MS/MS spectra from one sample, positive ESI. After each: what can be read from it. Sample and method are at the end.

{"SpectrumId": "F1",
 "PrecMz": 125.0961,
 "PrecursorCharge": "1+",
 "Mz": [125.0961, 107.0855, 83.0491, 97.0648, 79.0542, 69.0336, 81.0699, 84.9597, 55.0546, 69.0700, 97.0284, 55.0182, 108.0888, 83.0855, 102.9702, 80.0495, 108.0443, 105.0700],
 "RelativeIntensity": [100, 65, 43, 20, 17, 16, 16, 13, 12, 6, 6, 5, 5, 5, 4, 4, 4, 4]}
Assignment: The ion is C8H13O+. May be an in-source fragment. (p = 1.00). tR 0.9 min.
Annotated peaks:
- 125.0961: C8H13O+ precursor
- 107.0855: C8H11+
- 97.0648: C6H9O+
- 83.0855: C6H11+
- 83.0491: C5H7O+
- 81.0699: C6H9+
- 79.0542: C6H7+
- 69.0700: C5H9+
- 69.0336: C4H5O+
- 55.0546: C4H7+
- 55.0182: C3H3O+

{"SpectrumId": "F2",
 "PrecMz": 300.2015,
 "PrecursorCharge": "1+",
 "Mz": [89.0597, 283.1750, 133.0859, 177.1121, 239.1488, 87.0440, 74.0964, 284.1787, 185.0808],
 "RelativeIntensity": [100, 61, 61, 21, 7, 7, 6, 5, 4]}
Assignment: Hexaethylene glycol, OCCOCCOCCOCCOCCOCCO; C12H26O7, [M+NH4]+. No standard was run. Likely class: Organooxygen compounds. (p = 0.93). tR 0.9 min.
Chance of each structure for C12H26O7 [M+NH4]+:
- Hexaethylene glycol, OCCOCCOCCOCCOCCOCCO 0.93
- other 0.07
Annotated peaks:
- 283.1750: C12H27O7+
- 239.1488: C10H23O6+ from *OCCOCCOCCOCCOCCO
- 133.0859: C6H13O3+ from *CCOCCOCCO
- 89.0597: C4H9O2+ from *CCOCCO
- 87.0440: C4H7O2+

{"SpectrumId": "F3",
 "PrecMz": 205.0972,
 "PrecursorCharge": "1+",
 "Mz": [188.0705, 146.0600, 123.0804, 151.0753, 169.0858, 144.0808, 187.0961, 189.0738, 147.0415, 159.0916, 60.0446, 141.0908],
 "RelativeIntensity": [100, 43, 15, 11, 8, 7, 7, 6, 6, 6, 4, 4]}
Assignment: Formula C11H12N2O2, ion [M+H]+. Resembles Tryptophan (C(=O)(O)C(N)Cc1c[nH]c2ccccc12) but not peak for peak; possibly an isomer. The isomer O=C(O)CNCc1c[nH]c2ccccc12 fits about as well. Belongs to Indoles and derivatives. tR 0.9 min.
Annotated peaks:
- 188.0705: C11H10NO2+
- 159.0916: C10H11N2+
- 146.0600: C9H8NO+
- 144.0808: C10H10N+

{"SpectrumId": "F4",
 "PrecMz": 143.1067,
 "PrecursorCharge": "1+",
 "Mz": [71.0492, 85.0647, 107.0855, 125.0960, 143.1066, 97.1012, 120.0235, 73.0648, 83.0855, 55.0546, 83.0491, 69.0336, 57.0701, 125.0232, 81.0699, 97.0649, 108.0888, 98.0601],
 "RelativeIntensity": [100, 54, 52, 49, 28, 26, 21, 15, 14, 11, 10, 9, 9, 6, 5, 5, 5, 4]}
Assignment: Likely formula C8H14O2 ([M+H]+, ion C8H15O2+). (p = 0.89). tR 0.9 min.
Annotated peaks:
- 143.1066: C8H15O2+ precursor
- 125.0960: C8H13O+
- 107.0855: C8H11+
- 97.1012: C7H13+
- 97.0649: C6H9O+
- 85.0647: C5H9O+
- 83.0855: C6H11+
- 83.0491: C5H7O+
- 81.0699: C6H9+
- 73.0648: C4H9O+
- 71.0492: C4H7O+
- 69.0336: C4H5O+
- 57.0701: C4H9+
- 55.0546: C4H7+

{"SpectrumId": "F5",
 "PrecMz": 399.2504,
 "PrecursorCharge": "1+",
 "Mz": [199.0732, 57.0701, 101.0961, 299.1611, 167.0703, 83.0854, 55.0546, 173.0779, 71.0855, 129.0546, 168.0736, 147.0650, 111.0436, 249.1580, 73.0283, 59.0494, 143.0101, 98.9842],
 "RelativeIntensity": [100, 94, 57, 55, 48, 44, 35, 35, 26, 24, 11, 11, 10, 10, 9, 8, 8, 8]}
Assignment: Tri(butoxyethyl)phosphate, CCCCOCCOP(=O)(OCCOCCCC)OCCOCCCC or a close isomer (C18H39O7P, [M+H]+). Likely class: Organic phosphoric acids and derivatives. (p = 0.91). tR 1.0 min.
Chance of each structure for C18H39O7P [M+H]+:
- Tri(butoxyethyl)phosphate, CCCCOCCOP(=O)(OCCOCCCC)OCCOCCCC 0.46
- other 0.54
Annotated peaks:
- 299.1611: C12H28O6P+
- 199.0732: C6H16O5P+
- 167.0703: C9H11O3+
- 147.0650: C6H11O4+
- 143.0101: C2H8O5P+
- 129.0546: C6H9O3+
- 111.0436: C6H7O2+
- 101.0961: C6H13O+
- 98.9842: H4O4P+
- 83.0854: C6H11+
- 73.0283: C3H5O2+
- 71.0855: C5H11+
- 59.0494: C3H7O+
- 57.0701: C4H9+
- 55.0546: C4H7+

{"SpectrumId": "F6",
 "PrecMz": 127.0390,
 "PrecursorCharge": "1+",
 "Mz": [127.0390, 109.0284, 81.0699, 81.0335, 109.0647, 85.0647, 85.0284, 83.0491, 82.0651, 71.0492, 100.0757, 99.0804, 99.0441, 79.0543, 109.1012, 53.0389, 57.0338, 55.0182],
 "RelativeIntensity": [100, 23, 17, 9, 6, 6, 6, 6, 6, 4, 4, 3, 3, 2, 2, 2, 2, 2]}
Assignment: The ion is C6H7O3+. (p = 1.00). tR 1.0 min.
Annotated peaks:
- 127.0390: C6H7O3+ precursor
- 109.0284: C6H5O2+
- 99.0441: C5H7O2+
- 85.0284: C4H5O2+
- 83.0491: C5H7O+
- 81.0335: C5H5O+
- 71.0492: C4H7O+
- 57.0338: C3H5O+
- 55.0182: C3H3O+
- 53.0389: C4H5+

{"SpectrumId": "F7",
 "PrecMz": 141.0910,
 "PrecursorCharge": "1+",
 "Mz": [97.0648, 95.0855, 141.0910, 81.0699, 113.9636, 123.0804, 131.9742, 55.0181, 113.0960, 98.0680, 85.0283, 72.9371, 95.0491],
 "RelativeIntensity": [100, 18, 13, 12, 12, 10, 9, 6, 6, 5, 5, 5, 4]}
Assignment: The ion is C8H13O2+. (p = 1.00). tR 1.0 min.
Chance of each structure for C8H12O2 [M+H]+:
- ethenyl hex-2-enoate, C=COC(=O)C=CCCC 0.23
- 6-ethenoxyhex-1-en-3-one, C=COCCCC(=O)C=C 0.07
- CCCC=CC(=O)CC=O (in silico) 0.05
- 5-oxooct-6-enal, CC=CC(=O)CCCC=O 0.04
- ethenyl 4-methylpent-2-enoate, C=COC(=O)C=CC(C)C 0.04
- other 0.57
Annotated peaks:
- 141.0910: C8H13O2+ precursor
- 123.0804: C8H11O+
- 113.0960: C7H13O+
- 97.0648: C6H9O+
- 95.0855: C7H11+
- 95.0491: C6H7O+
- 85.0283: C4H5O2+
- 81.0699: C6H9+
- 55.0181: C3H3O+

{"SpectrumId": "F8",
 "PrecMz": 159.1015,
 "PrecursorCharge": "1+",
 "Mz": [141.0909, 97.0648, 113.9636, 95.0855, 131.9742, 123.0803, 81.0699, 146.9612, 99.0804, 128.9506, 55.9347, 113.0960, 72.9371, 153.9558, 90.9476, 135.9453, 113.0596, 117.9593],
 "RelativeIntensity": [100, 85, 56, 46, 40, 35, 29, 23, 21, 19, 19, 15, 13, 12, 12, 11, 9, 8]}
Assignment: Likely formula C8H14O3 ([M+H]+, ion C8H15O3+). (p = 0.96). tR 1.1 min.
Annotated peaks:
- 141.0909: C8H13O2+
- 123.0803: C8H11O+
- 113.0960: C7H13O+
- 113.0596: C6H9O2+
- 99.0804: C6H11O+
- 97.0648: C6H9O+
- 95.0855: C7H11+
- 81.0699: C6H9+

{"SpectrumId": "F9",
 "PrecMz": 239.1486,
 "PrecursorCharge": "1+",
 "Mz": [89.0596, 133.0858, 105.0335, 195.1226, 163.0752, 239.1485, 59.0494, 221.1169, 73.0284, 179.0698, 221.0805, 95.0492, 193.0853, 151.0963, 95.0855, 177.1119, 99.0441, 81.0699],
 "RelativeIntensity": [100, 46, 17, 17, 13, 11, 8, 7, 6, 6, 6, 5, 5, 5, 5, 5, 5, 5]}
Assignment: Likely formula C10H22O6 ([M+H]+, ion C10H23O6+). Likely class: Organooxygen compounds. (p = 0.94). tR 1.1 min.
Chance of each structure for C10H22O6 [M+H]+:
- pentaethylene glycol, OCCOCCOCCOCCOCCO 0.30
- other 0.70
Annotated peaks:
- 239.1485: C10H23O6+ precursor
- 195.1226: C8H19O5+
- 177.1119: C8H17O4+
- 151.0963: C6H15O4+
- 133.0858: C6H13O3+
- 105.0335: C7H5O+
- 99.0441: C5H7O2+
- 95.0855: C7H11+
- 95.0492: C6H7O+
- 89.0596: C4H9O2+
- 81.0699: C6H9+
- 73.0284: C3H5O2+
- 59.0494: C3H7O+

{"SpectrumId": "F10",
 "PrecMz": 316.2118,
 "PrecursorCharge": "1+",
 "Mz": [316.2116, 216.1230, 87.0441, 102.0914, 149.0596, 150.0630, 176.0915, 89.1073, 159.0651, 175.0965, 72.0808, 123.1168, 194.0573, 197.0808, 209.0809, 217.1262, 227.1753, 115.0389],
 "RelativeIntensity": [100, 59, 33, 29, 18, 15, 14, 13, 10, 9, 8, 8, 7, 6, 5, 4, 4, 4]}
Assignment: Likely formula C16H29NO5 ([M+H]+, ion C16H30NO5+). (p = 0.96). tR 1.2 min.
Chance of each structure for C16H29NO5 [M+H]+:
- COC(=O)CCC(=O)OCCN1C(C)(C)CC(O)CC1(C)C 0.49
- C=C(CC(=O)OC)OOCCN1C(C)(C)CC(O)CC1(C)C 0.06
- COC(=O)CCC(=O)OCCN1C(C)(C)CCC(O)C1(C)C 0.03
- other 0.42
Annotated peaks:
- 316.2116: C16H30NO5+ precursor
- 216.1230: C10H18NO4+
- 176.0915: C7H14NO4+
- 175.0965: C8H15O4+
- 159.0651: C7H11O4+
- 149.0596: C9H9O2+
- 123.1168: C9H15+
- 115.0389: C5H7O3+
- 102.0914: C5H12NO+
- 87.0441: C4H7O2+
- 72.0808: C4H10N+

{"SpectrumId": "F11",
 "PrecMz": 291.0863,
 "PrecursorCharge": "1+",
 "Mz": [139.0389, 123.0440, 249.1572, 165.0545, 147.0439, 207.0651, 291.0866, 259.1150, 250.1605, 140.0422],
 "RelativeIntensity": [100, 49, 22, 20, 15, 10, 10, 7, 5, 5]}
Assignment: epicatechin, C15H14O6, [M+H]+, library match (level 2). SMILES Oc1cc(O)c2c(c1)OC(c1ccc(O)c(O)c1)C(O)C2 Ambiguous: 3`,4,4`,5,7-Pentahydroxyflavan (Oc1cc(O)c2c(c1)OC(c1ccc(O)c(O)c1)CC2O) fits too. tR 1.2 min.
Annotated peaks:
- 291.0866: C15H15O6+ precursor
- 207.0651: C11H11O4+
- 165.0545: C9H9O3+
- 147.0439: C9H7O2+
- 139.0389: C7H7O3+
- 123.0440: C7H7O2+

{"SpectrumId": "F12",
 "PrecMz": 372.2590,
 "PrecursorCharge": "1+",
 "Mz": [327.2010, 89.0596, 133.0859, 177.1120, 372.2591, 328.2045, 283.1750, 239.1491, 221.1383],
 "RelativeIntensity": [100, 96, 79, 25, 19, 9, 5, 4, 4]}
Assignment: Likely formula C16H34O8 ([M+NH4]+, ion C16H38NO8+). (p = 0.95). tR 1.2 min.
Chance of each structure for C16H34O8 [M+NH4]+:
- CCOCCOCCOCCOCCOCCOCCOCCO 0.20
- other 0.80
Annotated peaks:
- 372.2591: C16H38NO8+ precursor
- 327.2010: C14H31O8+
- 283.1750: C12H27O7+
- 239.1491: C10H23O6+
- 177.1120: C8H17O4+
- 133.0859: C6H13O3+
- 89.0596: C4H9O2+

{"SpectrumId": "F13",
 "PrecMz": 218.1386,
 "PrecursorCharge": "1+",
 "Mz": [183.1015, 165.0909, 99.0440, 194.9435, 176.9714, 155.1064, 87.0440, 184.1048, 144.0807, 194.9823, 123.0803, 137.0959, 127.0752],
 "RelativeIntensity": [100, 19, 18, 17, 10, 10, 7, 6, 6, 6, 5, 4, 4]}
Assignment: The ion is C10H20NO4+. (p = 1.00). tR 1.2 min.
Annotated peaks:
- 183.1015: C10H15O3+
- 165.0909: C10H13O2+
- 155.1064: C9H15O2+
- 137.0959: C9H13O+
- 127.0752: C7H11O2+
- 123.0803: C8H11O+
- 99.0440: C5H7O2+
- 87.0440: C4H7O2+

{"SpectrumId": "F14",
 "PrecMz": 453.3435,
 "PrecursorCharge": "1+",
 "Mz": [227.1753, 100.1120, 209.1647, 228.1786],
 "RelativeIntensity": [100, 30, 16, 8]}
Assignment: The ion is C24H45N4O4+. (p = 0.91). tR 1.2 min.
Annotated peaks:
- 227.1753: C12H23N2O2+
- 209.1647: C12H21N2O+
- 100.1120: C6H14N+

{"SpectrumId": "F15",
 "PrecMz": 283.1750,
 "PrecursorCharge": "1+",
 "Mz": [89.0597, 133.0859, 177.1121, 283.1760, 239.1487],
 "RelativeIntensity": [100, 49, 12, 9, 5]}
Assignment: [M+H]+, C12H26O7, OCCOCCOCCOCCOCCOCCO, Hexaethylene glycol [level 2]. Class: Organic oxygen compounds > Organooxygen compounds. tR 1.2 min.
Annotated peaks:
- 283.1760: C12H27O7+ precursor
- 239.1487: C10H23O6+
- 177.1121: C8H17O4+ from *CCOCCOCCOCCO
- 133.0859: C6H13O3+ from *CCOCCOCCO
- 89.0597: C4H9O2+ from *CCOCCO

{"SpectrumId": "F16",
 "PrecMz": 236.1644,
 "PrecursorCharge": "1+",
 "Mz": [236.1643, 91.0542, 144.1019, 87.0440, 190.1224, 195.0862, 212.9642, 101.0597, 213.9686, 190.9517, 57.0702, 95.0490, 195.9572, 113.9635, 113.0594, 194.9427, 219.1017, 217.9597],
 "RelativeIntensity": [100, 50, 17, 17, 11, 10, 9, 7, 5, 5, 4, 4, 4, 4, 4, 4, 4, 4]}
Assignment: The ion is C14H22NO2+. (p = 0.93). tR 1.3 min.
Annotated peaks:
- 236.1643: C14H22NO2+ precursor
- 190.1224: C12H16NO+
- 144.1019: C7H14NO2+
- 113.0594: C6H9O2+
- 101.0597: C5H9O2+
- 95.0490: C6H7O+
- 91.0542: C7H7+
- 87.0440: C4H7O2+
- 57.0702: C4H9+

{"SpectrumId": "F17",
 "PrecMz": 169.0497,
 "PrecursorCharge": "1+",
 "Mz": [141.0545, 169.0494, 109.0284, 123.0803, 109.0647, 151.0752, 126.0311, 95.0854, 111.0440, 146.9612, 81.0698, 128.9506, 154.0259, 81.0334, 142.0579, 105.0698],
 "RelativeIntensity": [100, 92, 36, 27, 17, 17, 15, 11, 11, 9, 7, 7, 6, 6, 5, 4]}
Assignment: Likely formula C8H8O4 ([M+H]+, ion C8H9O4+). (p = 0.98). tR 1.3 min.
Chance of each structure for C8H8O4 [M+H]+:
- 2,6-Dimethoxyquinone, COC1=CC(=O)C=C(OC)C1=O 0.18
- 2,5-Dimethoxy-1,4-benzoquinone, COC1=CC(=O)C(OC)=CC1=O 0.14
- 4,5-dimethoxycyclohexa-3,5-diene-1,2-dione, COC1=CC(=O)C(=O)C=C1OC 0.05
- 3,5-dimethoxycyclohexa-3,5-diene-1,2-dione, COC1=CC(=O)C(=O)C(OC)=C1 0.04
- other 0.59
Annotated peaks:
- 169.0494: C8H9O4+ precursor
- 141.0545: C7H9O3+
- 126.0311: C6H6O3+•
- 111.0440: C6H7O2+
- 109.0284: C6H5O2+
- 81.0698: C6H9+
- 81.0334: C5H5O+

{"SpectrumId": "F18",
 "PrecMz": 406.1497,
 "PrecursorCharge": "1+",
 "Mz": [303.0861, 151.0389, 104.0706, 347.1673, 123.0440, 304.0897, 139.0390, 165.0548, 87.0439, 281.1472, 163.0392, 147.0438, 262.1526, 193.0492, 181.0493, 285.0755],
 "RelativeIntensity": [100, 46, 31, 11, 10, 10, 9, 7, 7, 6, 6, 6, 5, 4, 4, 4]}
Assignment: Likely formula C20H23NO8 ([M+H]+, ion C20H24NO8+). Likely class: Flavonoids. (p = 0.95). tR 1.3 min.
Chance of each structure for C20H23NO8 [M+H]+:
- O=C(O)CCCNCc1c(O)cc(O)c2c1OC(c1ccc(O)c(O)c1)C(O)C2 (in silico) 0.20
- other 0.80
Annotated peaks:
- 303.0861: C16H15O6+
- 285.0755: C16H13O5+
- 193.0492: C10H9O4+
- 181.0493: C9H9O4+
- 165.0548: C9H9O3+
- 163.0392: C9H7O3+
- 151.0389: C8H7O3+
- 147.0438: C9H7O2+
- 139.0390: C7H7O3+
- 123.0440: C7H7O2+
- 104.0706: C4H10NO2+
- 87.0439: C4H7O2+

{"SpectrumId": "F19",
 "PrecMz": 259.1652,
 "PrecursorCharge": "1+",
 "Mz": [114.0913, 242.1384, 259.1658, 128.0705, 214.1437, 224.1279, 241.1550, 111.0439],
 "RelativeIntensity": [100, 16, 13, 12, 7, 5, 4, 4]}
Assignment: Likely formula C12H22N2O4 ([M+H]+, ion C12H23N2O4+). (p = 0.89). tR 1.3 min.
Annotated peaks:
- 259.1658: C12H23N2O4+ precursor
- 242.1384: C12H20NO4+
- 241.1550: C12H21N2O3+
- 224.1279: C12H18NO3+
- 214.1437: C11H20NO3+
- 128.0705: C6H10NO2+
- 114.0913: C6H12NO+
- 111.0439: C6H7O2+

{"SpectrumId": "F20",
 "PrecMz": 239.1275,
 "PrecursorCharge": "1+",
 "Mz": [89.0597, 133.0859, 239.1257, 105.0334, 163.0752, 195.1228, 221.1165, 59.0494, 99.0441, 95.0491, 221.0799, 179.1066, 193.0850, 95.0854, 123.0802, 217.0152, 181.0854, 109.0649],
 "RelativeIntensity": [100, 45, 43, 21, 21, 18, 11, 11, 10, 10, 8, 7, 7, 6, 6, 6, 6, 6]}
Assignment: Likely formula C13H18O4 ([M+H]+, ion C13H19O4+). (p = 0.80). tR 1.4 min.
Annotated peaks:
- 239.1257: C13H19O4+ precursor
- 221.1165: C13H17O3+
- 193.0850: C11H13O3+
- 181.0854: C10H13O3+
- 179.1066: C11H15O2+
- 163.0752: C10H11O2+
- 133.0859: C6H13O3+
- 123.0802: C8H11O+
- 109.0649: C7H9O+
- 105.0334: C7H5O+
- 99.0441: C5H7O2+
- 95.0854: C7H11+
- 95.0491: C6H7O+
- 89.0597: C4H9O2+
- 59.0494: C3H7O+

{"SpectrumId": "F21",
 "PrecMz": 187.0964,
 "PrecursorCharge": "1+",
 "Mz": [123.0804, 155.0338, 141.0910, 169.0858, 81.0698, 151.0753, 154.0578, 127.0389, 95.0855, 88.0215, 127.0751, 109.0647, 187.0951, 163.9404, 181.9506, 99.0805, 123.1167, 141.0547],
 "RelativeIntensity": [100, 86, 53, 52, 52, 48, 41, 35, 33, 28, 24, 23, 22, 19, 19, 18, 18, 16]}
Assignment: The ion is C9H15O4+. (p = 1.00). tR 1.4 min.
Annotated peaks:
- 187.0951: C9H15O4+ precursor
- 169.0858: C9H13O3+
- 151.0753: C9H11O2+
- 141.0910: C8H13O2+
- 141.0547: C7H9O3+
- 127.0751: C7H11O2+
- 127.0389: C6H7O3+
- 123.0804: C8H11O+
- 109.0647: C7H9O+
- 99.0805: C6H11O+
- 95.0855: C7H11+
- 81.0698: C6H9+

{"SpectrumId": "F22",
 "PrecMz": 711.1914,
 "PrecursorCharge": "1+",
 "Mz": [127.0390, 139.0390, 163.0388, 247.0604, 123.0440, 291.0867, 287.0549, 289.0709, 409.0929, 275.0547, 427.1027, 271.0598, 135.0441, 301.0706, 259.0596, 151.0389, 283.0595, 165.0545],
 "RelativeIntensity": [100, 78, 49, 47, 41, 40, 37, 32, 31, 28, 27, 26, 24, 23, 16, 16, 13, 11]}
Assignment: Likely formula C35H34O16 ([M+H]+, ion C35H35O16+). Likely class: Flavonoids. (p = 0.97). tR 1.5 min.
Chance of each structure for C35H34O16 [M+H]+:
- Oc1cc(O)c2c(c1)OC(c1ccc(O)c(O)c1)C(OC1OCC(O)C(O)C1O)C2c1c(O)cc(O)c2c1OC(c1ccc(O)c(O)c1)C(O)C2 (in silico) 0.16
- Oc1cc(O)c2c(c1)OC(c1ccc(O)c(O)c1)C(O)C2c1c(OC2OCC(O)C(O)C2O)cc(O)c2c1OC(c1ccc(O)c(O)c1)C(O)C2 0.06
- other 0.78
Annotated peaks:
- 427.1027: C22H19O9+
- 301.0706: C16H13O6+
- 291.0867: C15H15O6+
- 289.0709: C15H13O6+
- 287.0549: C15H11O6+
- 283.0595: C16H11O5+
- 275.0547: C14H11O6+
- 271.0598: C15H11O5+
- 259.0596: C14H11O5+
- 247.0604: C13H11O5+
- 165.0545: C9H9O3+
- 163.0388: C9H7O3+
- 151.0389: C8H7O3+
- 139.0390: C7H7O3+
- 135.0441: C8H7O2+
- 127.0390: C6H7O3+
- 123.0440: C7H7O2+

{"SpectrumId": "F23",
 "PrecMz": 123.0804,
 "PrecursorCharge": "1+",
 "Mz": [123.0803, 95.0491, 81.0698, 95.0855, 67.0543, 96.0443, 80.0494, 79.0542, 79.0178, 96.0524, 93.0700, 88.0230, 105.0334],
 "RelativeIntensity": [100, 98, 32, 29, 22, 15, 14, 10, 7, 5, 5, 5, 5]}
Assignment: Likely formula C8H10O ([M+H]+, ion C8H11O+). (p = 0.93). tR 1.5 min.
Chance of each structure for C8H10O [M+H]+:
- 4-Ethylphenol, CCc1ccc(O)cc1 0.17
- 2-Ethylphenol, CCc1ccccc1O 0.05
- 3-Ethylphenol, CCc1cccc(O)c1 0.05
- other 0.73
Annotated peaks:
- 123.0803: C8H11O+ precursor
- 95.0855: C7H11+
- 95.0491: C6H7O+
- 93.0700: C7H9+
- 81.0698: C6H9+
- 79.0542: C6H7+
- 79.0178: C5H3O+
- 67.0543: C5H7+

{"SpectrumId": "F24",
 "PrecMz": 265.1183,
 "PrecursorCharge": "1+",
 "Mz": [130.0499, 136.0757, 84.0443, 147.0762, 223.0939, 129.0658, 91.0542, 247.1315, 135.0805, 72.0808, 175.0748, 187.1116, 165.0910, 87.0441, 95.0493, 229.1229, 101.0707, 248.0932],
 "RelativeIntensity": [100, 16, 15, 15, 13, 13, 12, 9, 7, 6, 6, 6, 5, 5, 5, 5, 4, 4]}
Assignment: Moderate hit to Phenylacetylglutamine, NC(=O)CCC(NC(=O)Cc1ccccc1)C(=O)O; C13H16N2O4 as [M+H]+. The formula is firmer than the structure. tR 1.6 min.
Annotated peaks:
- 147.0762: C5H11N2O3+
- 136.0757: C8H10NO+
- 130.0499: C5H8NO3+
- 129.0658: C5H9N2O2+
- 101.0707: C4H9N2O+
- 91.0542: C7H7+
- 84.0443: C4H6NO+

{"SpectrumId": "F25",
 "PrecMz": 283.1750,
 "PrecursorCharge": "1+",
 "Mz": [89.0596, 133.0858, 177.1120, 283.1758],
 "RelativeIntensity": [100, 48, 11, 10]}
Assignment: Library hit: Hexaethylene glycol; C12H26O7; [M+H]+; OCCOCCOCCOCCOCCOCCO. tR 1.6 min.
Annotated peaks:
- 283.1758: C12H27O7+ precursor
- 177.1120: C8H17O4+ from *CCOCCOCCOCCO
- 133.0858: C6H13O3+ from *CCOCCOCCO
- 89.0596: C4H9O2+ from *CCOCCO

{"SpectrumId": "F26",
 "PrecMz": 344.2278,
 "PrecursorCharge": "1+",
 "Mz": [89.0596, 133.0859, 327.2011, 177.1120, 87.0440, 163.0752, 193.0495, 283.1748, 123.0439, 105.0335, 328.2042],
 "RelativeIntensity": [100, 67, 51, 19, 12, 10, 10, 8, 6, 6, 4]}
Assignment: heptaethylene glycol, OCCOCCOCCOCCOCCOCCOCCO; C14H30O8, [M+NH4]+. No standard was run. Likely class: Organooxygen compounds. (p = 0.94). tR 1.6 min.
Chance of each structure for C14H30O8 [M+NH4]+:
- heptaethylene glycol, OCCOCCOCCOCCOCCOCCOCCO 0.94
- other 0.06
Annotated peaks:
- 327.2011: C14H31O8+
- 283.1748: C12H27O7+ from *OCCOCCOCCOCCOCCOCCO
- 177.1120: C8H17O4+ from *CCOCCOCCOCCO
- 163.0752: C10H11O2+
- 133.0859: C6H13O3+ from *CCOCCOCCO
- 123.0439: C7H7O2+
- 105.0335: C7H5O+
- 89.0596: C4H9O2+ from *CCOCCO
- 87.0440: C4H7O2+

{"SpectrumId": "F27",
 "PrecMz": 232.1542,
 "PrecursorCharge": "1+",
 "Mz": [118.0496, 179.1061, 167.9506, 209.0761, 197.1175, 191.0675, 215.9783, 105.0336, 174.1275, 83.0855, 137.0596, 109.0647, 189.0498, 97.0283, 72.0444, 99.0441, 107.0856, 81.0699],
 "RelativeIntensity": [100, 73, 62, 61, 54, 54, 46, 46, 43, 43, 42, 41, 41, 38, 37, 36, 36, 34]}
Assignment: The ion is C11H22NO4+. (p = 0.96). tR 1.7 min.
Annotated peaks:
- 197.1175: C11H17O3+
- 179.1061: C11H15O2+
- 137.0596: C8H9O2+
- 109.0647: C7H9O+
- 107.0856: C8H11+
- 105.0336: C7H5O+
- 99.0441: C5H7O2+
- 97.0283: C5H5O2+
- 83.0855: C6H11+
- 81.0699: C6H9+

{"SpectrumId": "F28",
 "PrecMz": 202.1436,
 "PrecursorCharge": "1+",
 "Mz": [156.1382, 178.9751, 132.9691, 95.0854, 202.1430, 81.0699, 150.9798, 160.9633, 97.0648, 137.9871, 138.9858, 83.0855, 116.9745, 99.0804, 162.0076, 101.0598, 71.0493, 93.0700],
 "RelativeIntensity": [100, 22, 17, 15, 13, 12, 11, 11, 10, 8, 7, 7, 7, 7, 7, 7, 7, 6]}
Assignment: The ion is C10H20NO3+. (p = 1.00). tR 1.8 min.
Annotated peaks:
- 202.1430: C10H20NO3+ precursor
- 156.1382: C9H18NO+
- 101.0598: C5H9O2+
- 99.0804: C6H11O+
- 97.0648: C6H9O+
- 95.0854: C7H11+
- 93.0700: C7H9+
- 83.0855: C6H11+
- 81.0699: C6H9+
- 71.0493: C4H7O+

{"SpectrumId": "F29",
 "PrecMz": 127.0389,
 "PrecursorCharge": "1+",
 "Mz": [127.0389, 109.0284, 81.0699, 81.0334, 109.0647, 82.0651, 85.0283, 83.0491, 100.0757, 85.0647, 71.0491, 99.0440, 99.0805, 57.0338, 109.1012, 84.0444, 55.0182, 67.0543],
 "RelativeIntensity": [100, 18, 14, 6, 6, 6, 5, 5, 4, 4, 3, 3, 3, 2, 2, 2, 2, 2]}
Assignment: The ion is C6H7O3+. (p = 1.00). tR 1.8 min.
Annotated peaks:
- 127.0389: C6H7O3+ precursor
- 109.0284: C6H5O2+
- 99.0440: C5H7O2+
- 85.0283: C4H5O2+
- 83.0491: C5H7O+
- 81.0334: C5H5O+
- 71.0491: C4H7O+
- 57.0338: C3H5O+
- 55.0182: C3H3O+

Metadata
Source given for the study: built environment
Acquired on: Q Exactive
Preparation in this study: Cotton swabs moistened with 50% ethanol; extracted in ethanol-water (1:1); C18 reverse phase LC, positive ESI, Q Exactive Plus; sulfadimethoxine internal standard.
Material: cloth surface swab
Surface location: floor_lab
Setting: research building
Extract: 50% ethanol
Method: C18 positive ESI Q Exactive Plus
Dataset: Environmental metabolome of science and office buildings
